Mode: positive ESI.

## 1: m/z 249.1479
above 60% of base peak: [99.044 [C5H7O2+], 249.148 [C15H21O3+ (precursor)]]
25-60%: [145.064 [C10H9O+], 208.094, 221.080, 231.138 [C15H19O2+ (H2O lost)]]
5-25%: [67.054 [C5H7+], 69.070 [C5H9+], 81.070 [C6H9+], 85.028 [C4H5O2+], 93.070 [C7H9+], 95.049 [C6H7O+], 95.085 [C7H11+], 105.070 [C8H9+], 107.010, 107.085 [C8H11+], 109.101 [C8H13+], 119.085 [C9H11+], 121.101, 123.044 [C7H7O2+], 124.073, 125.023 [C6H5O3+], 133.101 [C10H13+], 143.085 [C11H11+], 145.101 [C11H13+], 147.080 [C10H11O+], 147.117 [C11H15+], 175.075 [C11H11O2+ (C4H10O lost)], 185.132 [C14H17+ (CH2O2 + H2O lost)], 189.163, 201.127 [C14H17O+ (CH4O2 lost)], 203.070, 203.143 [C14H19O+ (CH2O2 lost)], 205.085 [C12H13O3+ (C3H8 lost)], 213.127 [C15H17O+ (2 H2O lost)], 231.065]
Call: Ion formula C15H21O3+; adduct and structure open. Estimated probability 1.00. Observed at 34 s.

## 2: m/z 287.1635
above 60% of base peak: [113.059 [C6H9O2+]]
25-60%: [165.054 [C9H9O3+], 287.164 [C18H23O3+ (precursor)]]
5-25%: [69.033 [C4H5O+], 81.070 [C6H9+], 113.034, 133.101 [C10H13+], 138.018, 139.039 [C7H7O3+], 199.108, 231.101 [C14H15O3+ (C4H8 lost)], 232.110, 269.082]
below 5%: [69.070, 85.028, 86.096, 91.054, 93.070 [C7H9+], 95.085, 97.028 [C5H5O2+], 105.070, 107.085, 109.101, 114.063, 115.039, 135.116 [C10H15+], 142.086, 151.073, 175.060, 179.070, 191.069, 193.085, 205.085 [C12H13O3+ (C6H10 lost)], 209.132, 219.101, 227.142]
Call: Ion formula C18H23O3+; adduct and structure open. Estimated probability 0.99. Observed at 34 s.

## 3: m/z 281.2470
above 60% of base peak: [69.070 [C5H9+], 83.085 [C6H11+], 95.085 [C7H11+], 97.101 [C7H13+], 245.226 [C18H29+ (2 H2O lost)], 263.236 [C18H31O+ (H2O lost)]]
25-60%: [55.054 [C4H7+], 57.070 [C4H9+], 67.054 [C5H7+], 81.070 [C6H9+], 109.101 [C8H13+], 111.117 [C8H15+], 119.085 [C9H11+], 121.101, 123.117 [C9H15+], 133.101 [C10H13+], 147.116 [C11H15+], 161.132, 175.148]
5-25%: [71.085 [C5H11+], 93.070 [C7H9+], 97.065 [C6H9O+], 105.070 [C8H9+], 107.085 [C8H11+], 125.132 [C9H17+], 135.117 [C10H15+], 137.096 [C9H13O+], 137.132 [C10H17+], 149.132 [C11H17+], 151.111 [C10H15O+], 163.148 [C12H19+], 165.127 [C11H17O+], 179.143 [C12H19O+], 189.163, 193.159 [C13H21O+ (C5H12O lost)], 221.226 [C16H29+ (C2H4O2 lost)]]
Call: Ion formula C18H33O2+; adduct and structure open. Estimated probability 1.00. Observed at 34 s.

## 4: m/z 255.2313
above 60% of base peak: [57.070 [C4H9+], 69.070 [C5H9+], 71.086 [C5H11+], 81.070 [C6H9+], 83.085 [C6H11+], 95.085 [C7H11+], 97.101 [C7H13+], 121.101, 135.117 [C10H15+], 139.073]
25-60%: [55.055 [C4H7+], 67.054 [C5H7+], 85.065 [C5H9O+], 85.101 [C6H13+], 93.070 [C7H9+], 97.065 [C6H9O+], 99.044 [C5H7O2+], 107.085 [C8H11+], 109.101 [C8H13+], 111.080 [C7H11O+], 123.116 [C9H15+], 139.112 [C9H15O+], 149.132, 151.073, 153.127 [C10H17O+], 163.148, 167.143 [C11H19O+ (C5H12O lost)], 173.096, 174.022, 191.107, 215.124, 219.101, 219.210 [C16H27+ (2 H2O lost)], 237.147, 237.221 [C16H29O+ (H2O lost)]]
5-25%: [142.048]
Call: Ion formula C16H31O2+; adduct and structure open. Estimated probability 1.00. Observed at 36 s.

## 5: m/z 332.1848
above 60% of base peak: [332.185 [C19H26NO4+ (precursor)]]
5-25%: [182.044 [C8H8NO4+], 304.190 [C18H26NO3+ (CO lost)]]
below 5%: [67.054 [C5H7+], 69.070 [C5H9+], 79.054 [C6H7+], 81.070 [C6H9+], 93.070 [C7H9+], 95.049 [C6H7O+], 95.085 [C7H11+], 107.085 [C8H11+], 109.101 [C8H13+], 112.039 [C5H6NO2+], 121.101, 123.044 [C7H7O2+], 135.116 [C10H15+], 140.034 [C6H6NO3+], 141.054 [C7H9O3+], 149.132 [C11H17+], 154.049 [C7H8NO3+], 159.116 [C12H15+], 189.163 [C14H21+], 191.179 [C14H23+], 198.075 [C9H12NO4+], 210.076 [C10H12NO4+], 264.123 [C14H18NO4+ (C5H8 lost)], 268.048, 277.130 [C15H19NO4+•], 278.138 [C15H20NO4+ (C4H6 lost)], 286.059, 291.064, 292.065, 295.206, 309.073, 313.215, 314.174 [C19H24NO3+ (H2O lost)]]
Call: Ion formula C19H26NO4+; adduct and structure open. Estimated probability 1.00. Observed at 36 s.

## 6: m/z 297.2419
above 60% of base peak: [71.085 [C5H11+], 81.070 [C6H9+], 95.085 [C7H11+], 99.080 [C6H11O+], 279.231 [C18H31O2+ (H2O lost)]]
25-60%: [57.070 [C4H9+], 67.054 [C5H7+], 69.070 [C5H9+], 83.085 [C6H11+], 93.070 [C7H9+], 97.101 [C7H13+], 107.085 [C8H11+], 109.101 [C8H13+], 121.101, 125.096 [C8H13O+], 135.117 [C10H15+], 147.117 [C11H15+], 183.138 [C11H19O2+], 261.221 [C18H29O+ (2 H2O lost)]]
5-25%: [55.054 [C4H7+], 79.054 [C6H7+], 97.065 [C6H9O+], 123.117 [C9H15+], 136.062, 137.132 [C10H17+], 149.132 [C11H17+], 153.127 [C10H17O+], 163.148 [C12H19+], 165.127 [C11H17O+], 169.122 [C10H17O2+], 189.112, 243.211 [C18H27+ (3 H2O lost)], 256.262, 257.044, 274.019, 275.054]
Call: Ion formula C18H33O3+; adduct and structure open. Estimated probability 1.00. Observed at 39 s.

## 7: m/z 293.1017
above 60% of base peak: [257.080 [C15H13O4+ (2 H2O lost)]]
25-60%: [275.091 [C15H15O5+ (H2O lost)]]
5-25%: [95.085, 136.062, 201.091 [C13H13O2+ (C2H4O4 lost)], 229.086 [C14H13O3+ (CH2O2 + H2O lost)], 239.070 [C15H11O3+ (3 H2O lost)], 258.084, 270.042, 288.052, 293.102 [C15H17O6+ (precursor)]]
below 5%: [67.054, 69.033 [C4H5O+], 81.070, 93.070, 95.049, 109.101, 151.112, 169.064 [C12H9O+], 197.059 [C13H9O2+ (C2H8O4 lost)], 198.067, 203.106 [C13H15O2+ (C2H2O4 lost)], 211.075 [C14H11O2+ (CH6O4 lost)], 213.091 [C14H13O2+ (CH4O4 lost)], 215.069 [C13H11O3+ (C2H6O3 lost)], 230.090, 231.101 [C14H15O3+ (CH2O3 lost)], 243.064, 247.097, 275.199, 276.094]
Call: Formula C15H16O6, ion [M+H]+. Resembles Altenuene (COc1cc(O)c2c(c1)C1=CC(O)C(O)CC1(C)OC2=O) but not peak for peak; possibly an isomer. Observed at 39 s.

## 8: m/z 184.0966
above 60% of base peak: [184.096 [C9H14NO3+ (precursor)]]
25-60%: [125.059 [C7H9O2+ (C2H5NO lost)], 139.075 [C8H11O2+ (CH3NO lost)], 155.081]
5-25%: [102.091 [C5H12NO+ (C4H2O2 lost)], 127.086, 140.070 [C7H10NO2+ (C2H4O lost)], 142.049 [C6H8NO3+ (C3H6 lost)], 157.086, 166.086 [C9H12NO2+ (H2O lost)], 167.070 [C9H11O3+ (NH3 lost)]]
below 5%: [72.081 [C4H10N+], 81.070 [C6H9+], 83.049 [C5H7O+], 84.960, 86.060 [C4H8NO+ (C5H6O2 lost)], 93.070 [C7H9+ (C2H5NO3 lost)], 97.065 [C6H9O+ (C3H5NO2 lost)], 99.055, 107.049, 111.080 [C7H11O+ (C2H3NO2 lost)], 112.075, 113.963, 121.065 [C8H9O+ (CH5NO2 lost)], 121.101, 124.075 [C7H10NO+ (C2H4O2 lost)], 125.023 [C6H5O3+ (C3H9N lost)], 127.050, 138.091, 140.079, 141.054 [C7H9O3+ (C2H5N lost)], 142.086 [C7H12NO2+ (C2H2O lost)], 151.072, 156.085, 167.106, 168.073]
Call: Ion formula C9H14NO3+; adduct and structure open. Estimated probability 0.99. Observed at 40 s.

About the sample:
Organism: Alternaria
Mass spectrometer: Q Exactive
This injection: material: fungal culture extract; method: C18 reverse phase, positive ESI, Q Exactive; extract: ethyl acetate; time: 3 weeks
Project: Chemical and Genetic Fungal Diversity
